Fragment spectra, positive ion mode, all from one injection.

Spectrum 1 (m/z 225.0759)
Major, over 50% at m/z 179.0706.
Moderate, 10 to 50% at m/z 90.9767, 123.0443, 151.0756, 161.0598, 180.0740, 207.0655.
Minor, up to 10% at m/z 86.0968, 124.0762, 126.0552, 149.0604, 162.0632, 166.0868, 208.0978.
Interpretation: Ion C11H13O5+, likely [M+H]+ of C11H12O5; structure open. Retention 1.6 min.
Peak formulas, by exact mass: 207.0655: C11H11O4+ (H2O lost) | 179.0706: C10H11O3+ (CH2O2 lost) | 161.0598: C10H9O2+ (CH2O2 + H2O lost) | 151.0756: C9H11O2+ (C2H2O3 lost) | 149.0604: C9H9O2+ (C2H4O3 lost) | 123.0443: C7H7O2+ (C4H6O3 lost)

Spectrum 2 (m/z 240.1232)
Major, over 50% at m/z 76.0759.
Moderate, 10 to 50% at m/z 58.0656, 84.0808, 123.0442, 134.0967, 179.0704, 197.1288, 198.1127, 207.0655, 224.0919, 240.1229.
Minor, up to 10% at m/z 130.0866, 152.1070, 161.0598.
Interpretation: The ion is C12H18NO4+. Retention 1.7 min.
Peak formulas, by exact mass: 240.1229: C12H18NO4+ precursor | 224.0919: C11H14NO4+ (CH4 lost) | 198.1127: C10H16NO3+ (C2H2O lost) | 179.0704: C10H11O3+ (C2H7NO lost) | 161.0598: C10H9O2+ (C2H9NO2 lost) | 152.1070: C9H14NO+ (C3H4O3 lost) | 134.0967: C9H12N+ (C3H6O4 lost) | 130.0866: C6H12NO2+ (C6H6O2 lost) | 123.0442: C7H7O2+ (C5H11NO2 lost) | 84.0808: C5H10N+ (C7H8O4 lost) | 76.0759: C3H10NO+ (C9H8O3 lost) | 58.0656: C3H8N+ (C9H10O4 lost)

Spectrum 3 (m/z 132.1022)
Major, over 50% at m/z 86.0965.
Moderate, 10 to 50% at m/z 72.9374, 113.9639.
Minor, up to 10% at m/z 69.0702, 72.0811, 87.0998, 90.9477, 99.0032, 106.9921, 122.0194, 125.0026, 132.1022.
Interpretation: Ion C6H14NO2+, likely [M+H]+ of C6H13NO2; structure open. Retention 1.7 min.
Peak formulas, by exact mass: 132.1022: C6H14NO2+ precursor | 86.0965: C5H12N+ (CH2O2 lost)
Chance of each structure for C6H13NO2 [M+H]+: Leucine, CC(C)CC(N)C(=O)O (29%) | Isoleucine, CCC(C)C(N)C(=O)O (12%) | Norleucine, CCCCC(N)C(=O)O (5%) | something else (54%)

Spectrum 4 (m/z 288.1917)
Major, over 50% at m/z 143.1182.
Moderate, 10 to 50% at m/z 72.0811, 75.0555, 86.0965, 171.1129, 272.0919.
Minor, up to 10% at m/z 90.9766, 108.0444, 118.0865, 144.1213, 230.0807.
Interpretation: Ion C13H26N3O4+, likely [M+H]+ of C13H25N3O4; structure open. Retention 1.9 min.
Peak formulas, by exact mass: 171.1129: C8H15N2O2+ (C5H11NO2 lost) | 143.1182: C7H15N2O+ (C6H11NO3 lost) | 118.0865: C5H12NO2+ (C8H14N2O2 lost) | 108.0444: C6H6NO+ (C7H20N2O3 lost) | 86.0965: C5H12N+ | 75.0555: C2H7N2O+ | 72.0811: C4H10N+
Chance of each structure for C13H25N3O4 [M+H]+: Gly-Ile-Val, CCC(C)C(NC(=O)CN)C(=O)NC(C(=O)O)C(C)C (23%) | Gly-Leu-Val, CC(C)CC(NC(=O)CN)C(=O)NC(C(=O)O)C(C)C (7%) | something else (70%)

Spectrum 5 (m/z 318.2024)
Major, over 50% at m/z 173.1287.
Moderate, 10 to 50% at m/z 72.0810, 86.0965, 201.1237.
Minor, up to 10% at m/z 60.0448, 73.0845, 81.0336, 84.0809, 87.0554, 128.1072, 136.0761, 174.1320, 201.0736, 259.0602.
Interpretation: Ion C14H28N3O5+, likely [M+H]+ of C14H27N3O5; structure open. Retention 1.9 min.
Peak formulas, by exact mass: 201.1237: C9H17N2O3+ (C5H11NO2 lost) | 173.1287: C8H17N2O2+ (C6H11NO3 lost) | 136.0761: C8H10NO+ (C6H18N2O4 lost) | 128.1072: C7H14NO+ (C7H14N2O4 lost) | 87.0554: C3H7N2O+ | 86.0965: C5H12N+ | 84.0809: C5H10N+ | 72.0810: C4H10N+ | 60.0448: C2H6NO+
Chance of each structure for C14H27N3O5 [M+H]+: Ser-Ile-Val, CCC(C)C(NC(=O)C(N)CO)C(=O)NC(C(=O)O)C(C)C (35%) | Ser-Leu-Val, CC(C)CC(NC(=O)C(N)CO)C(=O)NC(C(=O)O)C(C)C (11%) | something else (54%)

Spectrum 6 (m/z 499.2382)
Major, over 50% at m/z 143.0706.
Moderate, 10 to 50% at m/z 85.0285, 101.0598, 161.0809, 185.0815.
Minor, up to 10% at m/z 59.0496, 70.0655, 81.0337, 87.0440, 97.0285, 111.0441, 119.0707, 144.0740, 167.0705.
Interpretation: The ion is C21H39O13+. Retention 1.9 min.
Peak formulas, by exact mass: 185.0815: C9H13O4+ | 161.0809: C7H13O4+ | 143.0706: C7H11O3+ | 101.0598: C5H9O2+ | 97.0285: C5H5O2+ | 87.0440: C4H7O2+ | 85.0285: C4H5O2+ | 59.0496: C3H7O+

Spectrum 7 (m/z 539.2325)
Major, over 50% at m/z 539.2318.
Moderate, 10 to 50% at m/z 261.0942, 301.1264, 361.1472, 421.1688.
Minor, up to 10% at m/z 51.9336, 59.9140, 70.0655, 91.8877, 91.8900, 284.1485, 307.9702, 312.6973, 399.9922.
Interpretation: No annotation. Retention 1.9 min.

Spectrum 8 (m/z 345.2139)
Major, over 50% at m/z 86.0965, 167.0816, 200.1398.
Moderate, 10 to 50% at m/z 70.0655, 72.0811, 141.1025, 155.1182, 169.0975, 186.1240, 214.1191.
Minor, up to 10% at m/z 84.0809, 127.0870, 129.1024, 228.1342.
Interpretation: Ion C15H29N4O5+, likely [M+H]+ of C15H28N4O5; structure open. Retention 1.9 min.
Peak formulas, by exact mass: 228.1342: C10H18N3O3+ (C5H11NO2 lost) | 214.1191: C9H16N3O3+ (C6H13NO2 lost) | 200.1398: C9H18N3O2+ (C6H11NO3 lost) | 186.1240: C8H16N3O2+ (C7H13NO3 lost) | 169.0975: C8H13N2O2+ (C7H16N2O3 lost) | 167.0816: C8H11N2O2+ (C7H18N2O3 lost) | 155.1182: C8H15N2O+ (C7H14N2O4 lost) | 141.1025: C7H13N2O+ | 129.1024: C6H13N2O+ | 127.0870: C6H11N2O+ | 86.0965: C5H12N+ | 84.0809: C5H10N+ | 72.0811: C4H10N+ | 70.0655: C4H8N+

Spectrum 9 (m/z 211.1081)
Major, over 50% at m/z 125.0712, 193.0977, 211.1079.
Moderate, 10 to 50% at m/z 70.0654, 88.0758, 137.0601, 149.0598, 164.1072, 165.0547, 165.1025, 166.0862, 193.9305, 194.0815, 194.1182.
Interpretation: The ion is C10H15N2O3+. Retention 1.9 min.
Peak formulas, by exact mass: 211.1079: C10H15N2O3+ precursor | 194.0815: C10H12NO3+ (NH3 lost) | 193.0977: C10H13N2O2+ (H2O lost) | 166.0862: C9H12NO2+ (CH3NO lost) | 165.1025: C9H13N2O+ (CH2O2 lost) | 165.0547: C9H9O3+ (CH6N2 lost) | 149.0598: C9H9O2+ (CH6N2O lost) | 137.0601: C8H9O2+ (C2H6N2O lost) | 125.0712: C6H9N2O+ (C4H6O2 lost) | 88.0758: C4H10NO+ (C6H5NO2 lost) | 70.0654: C4H8N+ (C6H7NO3 lost)

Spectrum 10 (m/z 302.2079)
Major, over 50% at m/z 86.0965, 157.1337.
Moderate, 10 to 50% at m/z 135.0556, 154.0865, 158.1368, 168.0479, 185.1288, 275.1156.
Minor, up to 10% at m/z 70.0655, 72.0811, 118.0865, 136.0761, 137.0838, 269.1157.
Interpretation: Ion C14H28N3O4+, likely [M+H]+ of C14H27N3O4; structure open. Retention 2.0 min.
Peak formulas, by exact mass: 185.1288: C9H17N2O2+ (C5H11NO2 lost) | 157.1337: C8H17N2O+ (C6H11NO3 lost) | 154.0865: C8H12NO2+ (C6H16N2O2 lost) | 136.0761: C8H10NO+ (C6H18N2O3 lost) | 135.0556: C7H7N2O+ (C7H21NO3 lost) | 118.0865: C5H12NO2+ (C9H16N2O2 lost) | 86.0965: C5H12N+ | 72.0811: C4H10N+ | 70.0655: C4H8N+
Chance of each structure for C14H27N3O4 [M+H]+: Ala-Ile-Val, CCC(C)C(NC(=O)C(C)N)C(=O)NC(C(=O)O)C(C)C (10%) | Ala-Leu-Val, CC(C)CC(NC(=O)C(C)N)C(=O)NC(C(=O)O)C(C)C (5%) | something else (85%)

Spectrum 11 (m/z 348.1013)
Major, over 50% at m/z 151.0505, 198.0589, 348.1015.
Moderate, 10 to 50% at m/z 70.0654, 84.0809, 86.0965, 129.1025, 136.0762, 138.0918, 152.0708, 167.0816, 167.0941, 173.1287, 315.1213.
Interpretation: Ion C16H18N3O4S+, likely [M+H]+ of C16H17N3O4S; structure open. Retention 2.0 min.
Peak formulas, by exact mass: 348.1015: C16H18N3O4S+ precursor | 315.1213: C16H17N3O4+• | 198.0589: C9H12NO2S+ (C7H6N2O2 lost) | 167.0941: C9H13NO2+• | 167.0816: C8H11N2O2+ (C8H7NO2S lost) | 152.0708: C8H10NO2+ (C8H8N2O2S lost) | 151.0505: C7H7N2O2+ (C9H11NO2S lost) | 138.0918: C8H12NO+ | 136.0762: C8H10NO+ | 129.1025: C6H13N2O+ | 86.0965: C5H12N+ | 84.0809: C5H10N+ | 70.0654: C4H8N+

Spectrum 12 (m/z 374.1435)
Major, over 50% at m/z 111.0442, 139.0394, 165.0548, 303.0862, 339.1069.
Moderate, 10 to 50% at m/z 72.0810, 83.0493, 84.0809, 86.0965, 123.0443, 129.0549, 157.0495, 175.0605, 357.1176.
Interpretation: The ion is C16H24NO9+. Likely class: Organooxygen compounds. Retention 2.1 min.
Peak formulas, by exact mass: 357.1176: C16H21O9+ (NH3 lost) | 339.1069: C16H19O8+ (H2O + NH3 lost) | 303.0862: C16H15O6+ (H9NO3 lost) | 175.0605: C7H11O5+ (C9H13NO4 lost) | 165.0548: C9H9O3+ | 157.0495: C7H9O4+ | 139.0394: C7H7O3+ | 129.0549: C6H9O3+ | 123.0443: C7H7O2+ | 111.0442: C6H7O2+ | 83.0493: C5H7O+

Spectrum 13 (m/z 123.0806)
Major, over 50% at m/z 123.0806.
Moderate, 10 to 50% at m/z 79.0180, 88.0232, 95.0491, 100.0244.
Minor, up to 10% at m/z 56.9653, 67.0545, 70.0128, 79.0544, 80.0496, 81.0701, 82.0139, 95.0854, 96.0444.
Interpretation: Ion C8H11O+, likely [M+H]+ of C8H10O; structure open. Retention 2.1 min.
Peak formulas, by exact mass: 123.0806: C8H11O+ precursor | 95.0854: C7H11+ (CO lost) | 95.0491: C6H7O+ (C2H4 lost) | 81.0701: C6H9+ (C2H2O lost) | 79.0544: C6H7+ (C2H4O lost) | 79.0180: C5H3O+ (C3H8 lost) | 67.0545: C5H7+ (C3H4O lost)

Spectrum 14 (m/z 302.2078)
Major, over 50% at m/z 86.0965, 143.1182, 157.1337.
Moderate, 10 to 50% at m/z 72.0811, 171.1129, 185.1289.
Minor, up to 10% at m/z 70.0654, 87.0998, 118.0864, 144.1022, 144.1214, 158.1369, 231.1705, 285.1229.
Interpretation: Ion C14H28N3O4+, likely [M+H]+ of C14H27N3O4; structure open. Retention 2.1 min.
Peak formulas, by exact mass: 231.1705: C11H23N2O3+ (C3H5NO lost) | 185.1289: C9H17N2O2+ (C5H11NO2 lost) | 171.1129: C8H15N2O2+ (C6H13NO2 lost) | 157.1337: C8H17N2O+ (C6H11NO3 lost) | 144.1022: C7H14NO2+ (C7H14N2O2 lost) | 143.1182: C7H15N2O+ (C7H13NO3 lost) | 118.0864: C5H12NO2+ (C9H16N2O2 lost) | 86.0965: C5H12N+ | 72.0811: C4H10N+ | 70.0654: C4H8N+

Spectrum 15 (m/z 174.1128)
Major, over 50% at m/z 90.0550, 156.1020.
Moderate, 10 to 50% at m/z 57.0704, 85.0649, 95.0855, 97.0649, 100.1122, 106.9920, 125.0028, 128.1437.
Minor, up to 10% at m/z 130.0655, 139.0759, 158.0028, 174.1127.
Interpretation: The ion is C8H16NO3+. Retention 2.2 min.
Peak formulas, by exact mass: 174.1127: C8H16NO3+ precursor | 156.1020: C8H14NO2+ (H2O lost) | 139.0759: C8H11O2+ (H2O + NH3 lost) | 100.1122: C6H14N+ (C2H2O3 lost) | 97.0649: C6H9O+ (C2H7NO2 lost) | 95.0855: C7H11+ (CH5NO3 lost) | 90.0550: C3H8NO2+ (C5H8O lost) | 85.0649: C5H9O+ (C3H7NO2 lost) | 57.0704: C4H9+ (C4H7NO3 lost)

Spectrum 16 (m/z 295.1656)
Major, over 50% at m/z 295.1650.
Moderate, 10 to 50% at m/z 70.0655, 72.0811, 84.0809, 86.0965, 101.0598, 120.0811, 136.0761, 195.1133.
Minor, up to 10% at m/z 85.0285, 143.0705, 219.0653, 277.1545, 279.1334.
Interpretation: Ion C15H23N2O4+, likely [M+H]+ of C15H22N2O4; structure open. Retention 2.2 min.
Peak formulas, by exact mass: 295.1650: C15H23N2O4+ precursor | 279.1334: C14H19N2O4+ (CH4 lost) | 277.1545: C15H21N2O3+ (H2O lost) | 195.1133: C10H15N2O2+ (C5H8O2 lost) | 143.0705: C7H11O3+ (C8H12N2O lost) | 136.0761: C8H10NO+ (C7H13NO3 lost) | 120.0811: C8H10N+ (C7H13NO4 lost) | 101.0598: C5H9O2+ (C10H14N2O2 lost) | 86.0965: C5H12N+ | 85.0285: C4H5O2+ | 84.0809: C5H10N+ | 72.0811: C4H10N+ | 70.0655: C4H8N+
Chance of each structure for C15H22N2O4 [M+H]+: 2-(6-aminohexanoylamino)-3-(4-hydroxyphenyl)propanoic acid, NCCCCCC(=O)NC(Cc1ccc(O)cc1)C(=O)O (7%) | H-Leu-Tyr-OH, CC(C)CC(N)C(=O)NC(Cc1ccc(O)cc1)C(=O)O (5%) | NCCCCC(NC(Cc1ccccc1)C(=O)O)C(=O)O (4%) | something else (84%)

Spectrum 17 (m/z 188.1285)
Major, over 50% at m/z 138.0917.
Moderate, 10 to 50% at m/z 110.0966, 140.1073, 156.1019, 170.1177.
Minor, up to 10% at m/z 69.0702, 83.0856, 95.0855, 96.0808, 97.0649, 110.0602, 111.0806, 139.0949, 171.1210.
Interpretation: Ion C9H18NO3+, likely [M+H]+ of C9H17NO3; structure open. Retention 2.2 min.
Peak formulas, by exact mass: 170.1177: C9H16NO2+ (H2O lost) | 156.1019: C8H14NO2+ (CH4O lost) | 140.1073: C8H14NO+ (CH4O2 lost) | 138.0917: C8H12NO+ (CH6O2 lost) | 111.0806: C7H11O+ (C2H7NO2 lost) | 110.0966: C7H12N+ (C2H6O3 lost) | 110.0602: C6H8NO+ (C3H10O2 lost) | 97.0649: C6H9O+ (C3H9NO2 lost) | 96.0808: C6H10N+ (C3H8O3 lost) | 95.0855: C7H11+ (C2H7NO3 lost) | 83.0856: C6H11+ (C3H7NO3 lost) | 69.0702: C5H9+ (C4H9NO3 lost)

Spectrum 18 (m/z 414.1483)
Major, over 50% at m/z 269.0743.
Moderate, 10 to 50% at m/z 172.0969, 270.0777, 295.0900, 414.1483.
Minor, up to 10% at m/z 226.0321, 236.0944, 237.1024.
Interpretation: Ion C21H24N3O4S+, likely [M+H]+ of C21H23N3O4S; structure open. Retention 2.3 min.
Peak formulas, by exact mass: 414.1483: C21H24N3O4S+ precursor | 295.0900: C17H15N2OS+ (C4H9NO3 lost) | 269.0743: C15H13N2OS+ (C6H11NO3 lost) | 237.1024: C15H13N2O+ (C6H11NO3S lost) | 226.0321: C13H8NOS+ (C8H16N2O3 lost) | 172.0969: C8H14NO3+
Chance of each structure for C21H23N3O4S [M+H]+: O=C(O)COCCN1CCN(C2=Nc3ccc(O)cc3Sc3ccccc32)CC1 (in silico) (17%) | something else (83%)

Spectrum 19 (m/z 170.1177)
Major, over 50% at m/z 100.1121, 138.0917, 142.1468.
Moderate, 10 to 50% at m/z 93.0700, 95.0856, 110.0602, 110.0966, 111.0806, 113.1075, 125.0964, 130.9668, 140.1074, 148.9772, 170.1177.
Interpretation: The ion is C9H16NO2+. May be an in-source fragment. Retention 2.3 min.
Peak formulas, by exact mass: 170.1177: C9H16NO2+ precursor | 140.1074: C8H14NO+ (CH2O lost) | 138.0917: C8H12NO+ (CH4O lost) | 125.0964: C8H13O+ (CH3NO lost) | 111.0806: C7H11O+ (C2H5NO lost) | 110.0966: C7H12N+ (C2H4O2 lost) | 110.0602: C6H8NO+ (C3H8O lost) | 100.1121: C6H14N+ (C3H2O2 lost) | 95.0856: C7H11+ (C2H5NO2 lost) | 93.0700: C7H9+ (C2H7NO2 lost)

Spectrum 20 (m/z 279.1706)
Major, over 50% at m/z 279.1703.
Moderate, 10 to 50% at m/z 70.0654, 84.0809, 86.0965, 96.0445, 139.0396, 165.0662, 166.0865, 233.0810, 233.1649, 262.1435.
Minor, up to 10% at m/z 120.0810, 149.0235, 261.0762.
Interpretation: Ion formula probably C15H23N2O3+. Retention 2.3 min.
Peak formulas, by exact mass: 279.1703: C15H23N2O3+ precursor | 262.1435: C15H20NO3+ (NH3 lost) | 233.1649: C14H21N2O+ (CH2O2 lost) | 166.0865: C9H12NO2+ (C6H11NO lost) | 165.0662: C8H9N2O2+ (C7H14O lost) | 149.0235: C8H5O3+ (C7H18N2 lost) | 139.0396: C7H7O3+ (C8H16N2 lost) | 120.0810: C8H10N+ (C7H13NO3 lost) | 96.0445: C5H6NO+ (C10H17NO2 lost) | 86.0965: C5H12N+ (C10H11NO3 lost) | 84.0809: C5H10N+ (C10H13NO3 lost) | 70.0654: C4H8N+

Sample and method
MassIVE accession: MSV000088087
